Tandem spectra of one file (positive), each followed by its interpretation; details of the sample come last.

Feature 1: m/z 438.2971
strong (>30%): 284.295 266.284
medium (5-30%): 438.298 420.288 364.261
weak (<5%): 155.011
Assigned ions: 420.288 C21H43NO5P+, 364.261 C18H39NO4P+, 284.295 C18H38NO+, 266.284 C18H36N+, 155.011 C3H8O5P+. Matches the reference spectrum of LPE O-16:1: C21H44NO6P, ion [M+H]+. Class: ether lysophosphatidylethanolamine. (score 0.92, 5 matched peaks). It comes off at 21.3 min.

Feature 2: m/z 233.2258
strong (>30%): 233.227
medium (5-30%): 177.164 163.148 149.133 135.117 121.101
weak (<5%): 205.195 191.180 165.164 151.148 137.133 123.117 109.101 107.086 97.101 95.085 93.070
Peaks explained: 149.133 C11H17+, 135.117 C10H15+, 121.101 C9H13+. The ion is C17H29+. It comes off at 22.1 min.

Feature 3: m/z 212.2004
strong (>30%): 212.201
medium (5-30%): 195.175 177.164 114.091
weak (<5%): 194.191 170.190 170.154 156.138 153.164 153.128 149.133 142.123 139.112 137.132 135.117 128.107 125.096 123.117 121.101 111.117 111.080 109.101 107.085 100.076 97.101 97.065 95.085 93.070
Fragment formulas: 195.175 C13H23O+, 177.164 C13H21+. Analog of delta-Tridecalactone (CCCCCCCCC1CCCC(=O)O1); mass difference -0.9840, +HN -O. Ion C13H26NO+, neutral C13H25NO. Probably O replaced by NH (such as acid to amide); the site is not known. The link is tentative. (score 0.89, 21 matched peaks). It comes off at 21.6 min.

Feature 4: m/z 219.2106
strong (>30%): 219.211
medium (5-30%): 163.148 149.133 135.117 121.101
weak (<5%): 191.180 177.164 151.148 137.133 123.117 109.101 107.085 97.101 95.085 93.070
The ion is C16H27+. It comes off at 20.7 min.

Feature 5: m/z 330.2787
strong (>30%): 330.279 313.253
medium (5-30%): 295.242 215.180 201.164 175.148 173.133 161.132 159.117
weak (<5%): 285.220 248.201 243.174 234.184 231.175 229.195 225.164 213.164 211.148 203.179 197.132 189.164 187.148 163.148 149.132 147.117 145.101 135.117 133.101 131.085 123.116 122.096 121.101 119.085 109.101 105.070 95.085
Peaks explained: 313.253 C22H33O+, 295.242 C22H31+, 215.180 C16H23+, 175.148 C13H19+, 173.133 C13H17+, 161.132 C12H17+. The ion is C22H36NO+. It comes off at 22.0 min.

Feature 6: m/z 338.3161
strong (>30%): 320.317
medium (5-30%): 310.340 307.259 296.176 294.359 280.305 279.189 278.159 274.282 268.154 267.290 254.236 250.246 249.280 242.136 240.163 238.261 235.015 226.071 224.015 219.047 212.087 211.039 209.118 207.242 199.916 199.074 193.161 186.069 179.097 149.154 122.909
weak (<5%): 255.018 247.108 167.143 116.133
Unassigned. It comes off at 21.3 min.

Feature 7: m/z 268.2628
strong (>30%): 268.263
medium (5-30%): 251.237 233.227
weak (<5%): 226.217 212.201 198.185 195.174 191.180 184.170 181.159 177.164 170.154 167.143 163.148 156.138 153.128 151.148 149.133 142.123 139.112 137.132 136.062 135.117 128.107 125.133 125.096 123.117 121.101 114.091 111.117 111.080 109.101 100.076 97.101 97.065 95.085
Assigned ions: 251.237 C17H31O+, 233.227 C17H29+, 97.101 C7H13+. The ion is C17H34NO+. It comes off at 21.7 min.

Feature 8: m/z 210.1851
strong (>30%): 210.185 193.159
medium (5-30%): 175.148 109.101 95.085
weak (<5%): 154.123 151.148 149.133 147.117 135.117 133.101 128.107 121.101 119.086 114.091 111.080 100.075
Fragment formulas: 193.159 C13H21O+, 175.148 C13H19+. The ion is C13H24NO+. It comes off at 21.3 min.

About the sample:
Organism: Homo sapiens
Acquired on: LTQ Orbitrap Velos
Preparation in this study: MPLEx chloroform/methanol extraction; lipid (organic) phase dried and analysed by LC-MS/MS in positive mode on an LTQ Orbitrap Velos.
Sample: treatment: icMERS-CoV infection; material: Calu-3 2B4 cells; method: lipidomics, positive mode; time: 3 hours
Project: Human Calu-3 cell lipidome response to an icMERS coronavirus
